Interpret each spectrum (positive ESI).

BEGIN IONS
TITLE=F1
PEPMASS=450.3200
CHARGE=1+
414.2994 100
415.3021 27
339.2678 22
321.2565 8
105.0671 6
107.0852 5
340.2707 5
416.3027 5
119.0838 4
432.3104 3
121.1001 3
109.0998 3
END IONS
The ion is C26H44NO5+. Retention 1038 s.
Peaks:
107.0852: C8H11+
119.0838: C9H11+
321.2565: C24H33+
339.2678: C24H35O+
414.2994: C26H40NO3+

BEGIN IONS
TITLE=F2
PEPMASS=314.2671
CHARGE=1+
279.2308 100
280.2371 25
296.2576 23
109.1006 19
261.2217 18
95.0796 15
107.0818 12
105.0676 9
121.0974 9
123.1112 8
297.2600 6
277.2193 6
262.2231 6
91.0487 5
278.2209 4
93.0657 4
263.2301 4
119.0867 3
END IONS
The ion is C18H36NO3+. Retention 915 s.
Peaks:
105.0676: C8H9+
109.1006: C8H13+
261.2217: C18H29O+
279.2308: C18H31O2+
296.2576: C18H34NO2+

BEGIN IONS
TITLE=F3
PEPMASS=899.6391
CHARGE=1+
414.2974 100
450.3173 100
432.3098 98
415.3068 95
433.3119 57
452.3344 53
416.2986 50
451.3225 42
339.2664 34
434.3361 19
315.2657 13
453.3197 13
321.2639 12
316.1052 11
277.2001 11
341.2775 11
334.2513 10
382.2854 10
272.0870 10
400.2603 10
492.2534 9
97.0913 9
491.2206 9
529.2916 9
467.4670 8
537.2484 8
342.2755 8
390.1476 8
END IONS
The ion is C52H87N2O10+. Retention 1012 s.
Peaks:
277.2001: C14H29O5+
321.2639: C17H37O5+
334.2513: C24H32N+
341.2775: C19H37N2O3+
342.2755: C23H36NO+
390.1476: C27H20NO2+
400.2603: C28H34NO+
414.2974: C26H40NO3+
416.2986: C22H42NO6+
432.3098: C26H42NO4+
529.2916: C29H41N2O7+

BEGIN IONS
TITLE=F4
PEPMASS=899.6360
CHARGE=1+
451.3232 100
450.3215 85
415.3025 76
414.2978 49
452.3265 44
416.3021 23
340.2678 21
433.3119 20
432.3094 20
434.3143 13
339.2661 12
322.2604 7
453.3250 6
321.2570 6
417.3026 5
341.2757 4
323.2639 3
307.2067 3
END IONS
The ion is C52H87N2O10+. Retention 1039 s.
Peaks:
321.2570: C24H33+
341.2757: C19H37N2O3+
414.2978: C26H40NO3+
432.3094: C26H42NO4+
450.3215: C26H44NO5+

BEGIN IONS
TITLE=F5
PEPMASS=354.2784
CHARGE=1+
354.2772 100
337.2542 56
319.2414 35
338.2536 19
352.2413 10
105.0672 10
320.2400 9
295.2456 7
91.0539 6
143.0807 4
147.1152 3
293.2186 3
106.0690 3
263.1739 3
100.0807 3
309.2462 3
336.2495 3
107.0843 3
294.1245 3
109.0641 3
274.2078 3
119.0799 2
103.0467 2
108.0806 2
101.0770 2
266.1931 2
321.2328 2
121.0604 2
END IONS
The ion is C24H36NO+. Another ion of the same compound would help confirm this. Retention 866 s.
Peaks:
91.0539: C7H7+
107.0843: C8H11+
109.0641: C7H9O+
147.1152: C11H15+
319.2414: C24H31+
337.2542: C24H33O+
354.2772: C24H36NO+ (precursor)

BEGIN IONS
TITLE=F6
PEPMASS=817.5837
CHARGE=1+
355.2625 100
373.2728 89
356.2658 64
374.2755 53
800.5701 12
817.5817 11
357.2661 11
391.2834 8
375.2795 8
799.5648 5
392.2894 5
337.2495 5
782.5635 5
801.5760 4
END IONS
The ion is C48H81O10+. Retention 990 s.
Peaks:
337.2495: C24H33O+
355.2625: C24H35O2+
357.2661: C20H37O5+
373.2728: C24H37O3+
391.2834: C24H39O4+
799.5648: C48H79O9+
817.5817: C48H81O10+ (precursor)

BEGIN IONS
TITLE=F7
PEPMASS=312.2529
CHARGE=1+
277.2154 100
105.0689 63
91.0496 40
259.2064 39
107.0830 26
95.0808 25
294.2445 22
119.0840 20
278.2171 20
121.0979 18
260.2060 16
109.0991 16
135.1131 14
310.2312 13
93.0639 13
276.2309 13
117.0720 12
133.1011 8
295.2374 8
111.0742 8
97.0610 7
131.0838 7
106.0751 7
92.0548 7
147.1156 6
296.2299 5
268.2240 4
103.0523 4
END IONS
The ion is C18H34NO3+. Retention 871 s.
Peaks:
103.0523: C8H7+
105.0689: C8H9+
109.0991: C8H13+
119.0840: C9H11+
131.0838: C10H11+
133.1011: C10H13+
147.1156: C11H15+
259.2064: C18H27O+
268.2240: C16H30NO2+
276.2309: C18H30NO+
277.2154: C18H29O2+
294.2445: C18H32NO2+

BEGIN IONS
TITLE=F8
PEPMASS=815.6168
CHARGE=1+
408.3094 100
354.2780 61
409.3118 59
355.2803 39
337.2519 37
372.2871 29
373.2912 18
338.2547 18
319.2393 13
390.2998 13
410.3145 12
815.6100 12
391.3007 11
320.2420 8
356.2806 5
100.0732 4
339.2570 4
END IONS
The ion is C48H83N2O8+. Retention 865 s.
Peaks:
320.2420: C16H34NO5+
337.2519: C24H33O+
354.2780: C24H36NO+
355.2803: C21H39O4+
372.2871: C24H38NO2+
390.2998: C24H40NO3+
408.3094: C24H42NO4+
815.6100: C48H83N2O8+ (precursor)

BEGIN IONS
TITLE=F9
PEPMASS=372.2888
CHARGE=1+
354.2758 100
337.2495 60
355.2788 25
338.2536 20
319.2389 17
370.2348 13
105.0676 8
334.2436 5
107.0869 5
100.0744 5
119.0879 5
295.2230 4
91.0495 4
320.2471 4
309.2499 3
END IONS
The ion is C24H38NO2+. Retention 866 s.
Structure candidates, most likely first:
0.24 CC(CCC(N)=O)C1CCC2C3C(O)CC4CC(O)CCC4(C)C3CC(O)C12C as [M+H-2H2O]+
0.20 CC(CCC(N)=O)C1CCC2=C3CCC4CC(O)CCC4(C)C3CC(O)C21C as [M+H-H2O]+
0.07 CC(CCC(N)=O)C1CCC2C3C(=O)CC4CC(O)CCC4(C)C3CCC12C as [M+H-H2O]+
0.49 not listed
Peaks:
100.0744: C5H10NO+
105.0676: C8H9+
107.0869: C8H11+
319.2389: C24H31+
337.2495: C24H33O+
354.2758: C24H36NO+

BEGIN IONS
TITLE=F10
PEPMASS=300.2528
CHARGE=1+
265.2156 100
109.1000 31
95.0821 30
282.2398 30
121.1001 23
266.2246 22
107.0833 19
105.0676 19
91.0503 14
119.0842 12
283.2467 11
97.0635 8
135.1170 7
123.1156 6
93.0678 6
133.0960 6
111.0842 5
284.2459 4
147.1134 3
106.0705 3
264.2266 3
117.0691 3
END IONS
The ion is C17H34NO3+. Retention 842 s.
Peaks:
93.0678: C7H9+
97.0635: C6H9O+
105.0676: C8H9+
107.0833: C8H11+
109.1000: C8H13+
119.0842: C9H11+
121.1001: C9H13+
123.1156: C9H15+
135.1170: C10H15+
265.2156: C17H29O2+
282.2398: C17H32NO2+

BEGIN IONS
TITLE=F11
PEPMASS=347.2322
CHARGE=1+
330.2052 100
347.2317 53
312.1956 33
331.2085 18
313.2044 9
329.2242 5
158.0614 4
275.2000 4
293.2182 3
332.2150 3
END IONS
Tentative composition C20H31N2O3+. Retention 1028 s.
Peaks:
312.1956: C20H26NO2+
329.2242: C20H29N2O2+
330.2052: C20H28NO3+
347.2317: C20H31N2O3+ (precursor)

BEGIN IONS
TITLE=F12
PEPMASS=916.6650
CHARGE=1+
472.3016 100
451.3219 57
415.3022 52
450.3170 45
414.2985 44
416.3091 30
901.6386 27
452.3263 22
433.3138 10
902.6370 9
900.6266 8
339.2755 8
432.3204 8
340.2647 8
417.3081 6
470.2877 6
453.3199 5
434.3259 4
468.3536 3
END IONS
The ion is C52H90N3O10+. Another ion of the same compound would help confirm this. Retention 1042 s.
Peaks:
340.2647: C23H34NO+
433.3138: C23H45O7+
900.6266: C51H86N3O10+
902.6370: C51H88N3O10+

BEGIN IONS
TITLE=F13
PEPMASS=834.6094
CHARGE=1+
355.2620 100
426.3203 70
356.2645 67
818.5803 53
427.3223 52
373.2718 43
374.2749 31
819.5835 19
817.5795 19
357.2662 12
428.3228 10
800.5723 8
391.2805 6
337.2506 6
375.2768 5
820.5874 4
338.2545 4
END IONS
The ion is C48H84NO10+. Class: Steroids and steroid derivatives. Retention 989 s.
Peaks:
337.2506: C24H33O+
355.2620: C24H35O2+
373.2718: C24H37O3+
391.2805: C24H39O4+
426.3203: C24H44NO5+
817.5795: C48H81O10+
818.5803: C47H80NO10+

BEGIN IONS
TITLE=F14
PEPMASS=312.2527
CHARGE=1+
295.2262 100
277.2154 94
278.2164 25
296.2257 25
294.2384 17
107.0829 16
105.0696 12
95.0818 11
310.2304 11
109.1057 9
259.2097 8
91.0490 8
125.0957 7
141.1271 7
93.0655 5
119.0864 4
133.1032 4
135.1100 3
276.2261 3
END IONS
The ion is C18H34NO3+. Retention 828 s.
Peaks:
105.0696: C8H9+
119.0864: C9H11+
125.0957: C8H13O+
141.1271: C9H17O+
277.2154: C18H29O2+
294.2384: C18H32NO2+
295.2262: C18H31O3+

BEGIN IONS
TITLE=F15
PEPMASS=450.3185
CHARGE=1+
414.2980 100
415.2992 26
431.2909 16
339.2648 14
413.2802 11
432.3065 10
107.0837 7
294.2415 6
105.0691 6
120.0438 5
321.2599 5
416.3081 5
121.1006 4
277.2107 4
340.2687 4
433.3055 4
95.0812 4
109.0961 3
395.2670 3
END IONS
The ion is C26H44NO5+. Class: Steroids and steroid derivatives. Retention 1010 s.
Peaks:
105.0691: C8H9+
107.0837: C8H11+
120.0438: C7H6NO+
121.1006: C9H13+
294.2415: C18H32NO2+
339.2648: C24H35O+
414.2980: C26H40NO3+
432.3065: C26H42NO4+

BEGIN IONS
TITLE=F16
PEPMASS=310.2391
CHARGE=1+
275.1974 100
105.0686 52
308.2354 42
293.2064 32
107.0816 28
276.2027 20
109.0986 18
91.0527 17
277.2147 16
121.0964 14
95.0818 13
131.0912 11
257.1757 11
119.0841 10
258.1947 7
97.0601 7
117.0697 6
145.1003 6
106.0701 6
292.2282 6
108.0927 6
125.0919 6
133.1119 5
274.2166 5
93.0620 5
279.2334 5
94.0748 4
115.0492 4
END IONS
The ion is C18H32NO3+. Retention 920 s.
Structure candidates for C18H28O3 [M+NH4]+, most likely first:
0.19 17beta-Hydroxy-2-oxa-5alpha-androstan-3-one, CC12CCC3C(CCC4CC(=O)OCC43C)C1CCC2O
0.81 not listed
Peaks:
91.0527: C7H7+
105.0686: C8H9+
117.0697: C9H9+
119.0841: C9H11+
145.1003: C11H13+
274.2166: C18H28NO+
275.1974: C18H27O2+
292.2282: C18H30NO2+
293.2064: C18H29O3+

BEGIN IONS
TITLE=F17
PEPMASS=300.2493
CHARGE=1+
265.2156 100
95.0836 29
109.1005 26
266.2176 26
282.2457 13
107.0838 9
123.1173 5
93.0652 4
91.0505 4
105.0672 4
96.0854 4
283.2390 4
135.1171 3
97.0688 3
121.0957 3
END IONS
The ion is C17H34NO3+. Retention 1023 s.
Peaks:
95.0836: C7H11+
107.0838: C8H11+
109.1005: C8H13+
123.1173: C9H15+
265.2156: C17H29O2+

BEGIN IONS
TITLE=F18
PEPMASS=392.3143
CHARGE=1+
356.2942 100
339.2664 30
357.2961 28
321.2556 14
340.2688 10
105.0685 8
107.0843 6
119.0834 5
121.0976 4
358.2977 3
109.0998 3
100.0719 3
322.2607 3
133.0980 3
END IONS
C24H42NO3+; most likely C24H41NO3 as [M+H]+. No structure assigned. Retention 1059 s.
Structure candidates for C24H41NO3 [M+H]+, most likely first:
0.24 CC(CCC(N)=O)C1CCC2C3CCC4CC(O)CCC4(C)C3CC(O)C12C
0.11 CC(CCC(N)=O)C1CCC2C3C(O)CC4CC(O)CCC4(C)C3CCC12C
0.04 CC(CCC(N)=O)C1CCC2C3CC(O)C4CC(O)CCC4(C)C3CCC12C (in silico)
0.61 not listed
Peaks:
105.0685: C8H9+
107.0843: C8H11+
119.0834: C9H11+
321.2556: C24H33+
339.2664: C24H35O+
356.2942: C24H38NO+

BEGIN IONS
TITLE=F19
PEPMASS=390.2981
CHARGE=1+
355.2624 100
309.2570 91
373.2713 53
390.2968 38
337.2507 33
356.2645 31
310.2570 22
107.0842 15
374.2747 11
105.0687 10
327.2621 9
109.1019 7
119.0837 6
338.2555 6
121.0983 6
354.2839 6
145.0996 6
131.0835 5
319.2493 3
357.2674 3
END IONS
The ion is C24H40NO3+. Retention 968 s.
Peaks:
105.0687: C8H9+
107.0842: C8H11+
109.1019: C8H13+
119.0837: C9H11+
131.0835: C10H11+
145.0996: C11H13+
309.2570: C23H33+
337.2507: C24H33O+
355.2624: C24H35O2+
373.2713: C24H37O3+
390.2968: C24H40NO3+ (precursor)

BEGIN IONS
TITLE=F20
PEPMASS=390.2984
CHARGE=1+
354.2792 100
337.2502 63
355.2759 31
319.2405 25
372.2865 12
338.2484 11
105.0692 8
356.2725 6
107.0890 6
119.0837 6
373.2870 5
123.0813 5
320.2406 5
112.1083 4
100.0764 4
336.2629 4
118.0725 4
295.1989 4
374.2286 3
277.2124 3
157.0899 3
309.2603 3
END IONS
The ion is C24H40NO3+. Retention 869 s.
Peaks:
105.0692: C8H9+
119.0837: C9H11+
123.0813: C8H11O+
319.2405: C24H31+
337.2502: C24H33O+
338.2484: C23H32NO+
354.2792: C24H36NO+
372.2865: C24H38NO2+

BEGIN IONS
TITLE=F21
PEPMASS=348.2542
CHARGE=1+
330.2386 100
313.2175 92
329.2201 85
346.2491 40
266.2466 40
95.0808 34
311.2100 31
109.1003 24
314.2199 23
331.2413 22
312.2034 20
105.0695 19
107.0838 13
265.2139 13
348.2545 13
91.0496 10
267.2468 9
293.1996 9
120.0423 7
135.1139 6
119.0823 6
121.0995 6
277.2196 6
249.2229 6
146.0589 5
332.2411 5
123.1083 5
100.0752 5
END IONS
The ion is C21H34NO3+. Retention 882 s.
Peaks:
100.0752: C5H10NO+
105.0695: C8H9+
107.0838: C8H11+
109.1003: C8H13+
120.0423: C7H6NO+
121.0995: C9H13+
146.0589: C9H8NO+
249.2229: C17H29O+
265.2139: C17H29O2+
266.2466: C17H32NO+
313.2175: C21H29O2+
330.2386: C21H32NO2+

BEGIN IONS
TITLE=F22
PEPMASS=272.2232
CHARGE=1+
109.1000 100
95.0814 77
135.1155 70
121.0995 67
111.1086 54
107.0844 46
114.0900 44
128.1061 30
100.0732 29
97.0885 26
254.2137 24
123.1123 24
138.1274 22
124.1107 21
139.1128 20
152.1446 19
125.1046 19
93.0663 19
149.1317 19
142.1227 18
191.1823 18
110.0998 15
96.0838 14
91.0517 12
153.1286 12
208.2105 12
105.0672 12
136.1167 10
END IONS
The ion is C15H30NO3+. Retention 978 s.
Peaks:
107.0844: C8H11+
109.1000: C8H13+
121.0995: C9H13+
135.1155: C10H15+
139.1128: C9H15O+
149.1317: C11H17+

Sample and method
Organism: Bacteria (unidentified marine isolate)
Instrument: micrOTOF-Q II
Insecticidal activity class: C
Extract: ethyl acetate
Method: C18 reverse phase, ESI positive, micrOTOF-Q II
Material: bacterial culture extract
Medium: A1 liquid medium
Title: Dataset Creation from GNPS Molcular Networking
